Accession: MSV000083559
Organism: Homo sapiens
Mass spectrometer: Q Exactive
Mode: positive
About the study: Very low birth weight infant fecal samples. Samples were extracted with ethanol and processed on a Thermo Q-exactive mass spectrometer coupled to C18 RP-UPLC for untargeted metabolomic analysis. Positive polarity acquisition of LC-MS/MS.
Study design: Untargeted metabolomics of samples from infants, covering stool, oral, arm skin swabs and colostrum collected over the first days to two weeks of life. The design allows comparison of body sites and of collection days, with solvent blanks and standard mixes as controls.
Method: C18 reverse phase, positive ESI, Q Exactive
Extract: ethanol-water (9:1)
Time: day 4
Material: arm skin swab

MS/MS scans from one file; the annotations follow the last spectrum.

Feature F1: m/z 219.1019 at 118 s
219.1019 (100, precursor), 189.0912 (94, C12H13O2+ (CH2O lost)), 174.0677 (38, C11H10O2+•), 201.0912 (35, C13H13O2+ (H2O lost)), 159.0807 (32, C11H11O+ (C2H4O2 lost)), 131.0857 (27, C10H11+ (C3H4O3 lost)), 157.0650 (15, C11H9O+ (C2H6O2 lost)), 190.0945 (14), 141.0700 (14, C11H9+ (C2H6O3 lost)), 129.0700 (13, C10H9+ (C3H6O3 lost))
Feature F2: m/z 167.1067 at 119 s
149.0963 (100, C10H13O+ (H2O lost)), 107.0856 (98, C8H11+ (C2H4O2 lost)), 167.1068 (74, precursor), 109.0649 (35, C7H9O+ (C3H6O lost)), 121.1012 (30), 150.0997 (13), 93.0700 (13, C7H9+ (C3H6O2 lost)), 81.0701 (12, C6H9+ (C4H6O2 lost)), 108.0889 (9), 79.0545 (8, C6H7+ (C4H8O2 lost))
Feature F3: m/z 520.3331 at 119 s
89.0598 (100, C4H9O2+ (*CCOCCO)), 133.0861 (60, C6H13O3+ (*CCOCCOCCO)), 177.1123 (15, C8H17O4+ (*CCOCCOCCOCCO)), 87.0442 (9, C4H7O2+), 90.0631 (4), 503.3062 (4, C22H47O12+ (NH3 lost)), 134.0894 (4), 131.0706 (3, C6H11O3+), 221.1386 (2, C10H21O5+ (*CCOCCOCCOCCOCCO)), 175.0967 (2, C8H15O4+)
Feature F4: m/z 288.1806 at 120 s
74.0604 (100), 207.1382 (65, C13H19O2+ (CH7NO3 lost)), 149.0965 (38, C10H13O+), 288.1808 (35, precursor), 225.1489 (33, C13H21O3+ (CH5NO2 lost)), 99.0442 (29, C5H7O2+), 235.1331 (26, C14H19O3+ (2 H2O + NH3 lost)), 109.0649 (26, C7H9O+), 215.0592 (23), 253.1436 (23, C14H21O4+ (H2O + NH3 lost))
Feature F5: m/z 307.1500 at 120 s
307.1516 (100, precursor), 249.1097 (13, C12H18NaO4+ (C3H6O lost)), 207.1382 (12, C13H19O2+), 99.0442 (10, C5H7O2+), 225.1488 (8, C13H21O3+ (C2H3NaO2 lost)), 123.0807 (6), 149.0961 (6, C10H13O+), 289.1426 (5, C15H22NaO4+ (H2O lost)), 109.0648 (5, C7H9O+), 107.0857 (5, C8H11+)
Feature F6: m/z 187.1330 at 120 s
97.0649 (100, C6H9O+ (C4H10O2 lost)), 141.0911 (91, C8H13O2+ (C2H6O lost)), 95.0856 (20, C7H11+ (C3H8O3 lost)), 123.0805 (20), 81.0701 (17, C6H9+), 142.0945 (9), 98.0682 (6), 99.0805 (3), 85.0286 (2), 55.0183 (2)
Feature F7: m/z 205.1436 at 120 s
141.0911 (100, C8H13O2+ (C2H8O2 lost)), 97.0649 (75, C6H9O+), 123.0805 (15), 95.0856 (13, C7H11+), 142.0945 (10), 81.0701 (10, C6H9+), 98.0681 (5), 187.1333 (2), 55.0183 (2), 124.0839 (2)
Feature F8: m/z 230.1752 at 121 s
125.0962 (100), 107.0856 (89, C8H11+), 149.0963 (83, C10H13O+ (C2H11NO2 lost)), 213.1123 (70), 99.0442 (57, C5H7O2+), 121.1014 (40), 105.0700 (40, C8H9+), 167.1069 (34, C10H15O2+ (C2H9NO lost)), 81.0701 (30, C6H9+), 153.0912 (30, C9H13O2+ (C3H11NO lost))

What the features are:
F1 (219.1019): Ion formula C13H15O3+; adduct and structure open.
F2 (167.1067): Ion formula C10H15O2+; adduct and structure open.
F3 (520.3331): C22H46O12, seen as [M+NH4]+. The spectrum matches undecaethylene glycol, C(CO)OCCOCCOCCOCCOCCOCCOCCOCCOCCOCCO (MSI level 2).
F4 (288.1806): Ion formula C14H26NO5+; adduct and structure open.
F5 (307.1500): Ion C15H24NaO5+, likely [M+Na]+ of C15H24O5; structure open.
Possible structures for C15H24O5 [M+Na]+ (probability): Dihydroartemisinin, CC1CCC2C(C)C(O)OC3OC4(C)CCC1C32OO4: 0.08; CC(C=O)C1CCC(C)C2CCC(C)(O)OOC12C=O: 0.04; other: 0.88
F6 (187.1330): Ion C10H19O3+, likely [M+H]+ of C10H18O3; structure open.
Possible structures for C10H18O3 [M+H]+ (probability): ethyl 3-(oxan-3-yl)propanoate, CCOC(=O)CCC1CCCOC1: 0.09; ethyl 2-(2-methyloxan-4-yl)acetate, CCOC(=O)CC1CCOC(C)C1: 0.04; other: 0.87
F7 (205.1436): Ion C10H21O4+, likely [M+H]+ of C10H20O4; structure open.
F8 (230.1752): Ion formula C12H24NO3+; adduct and structure open.
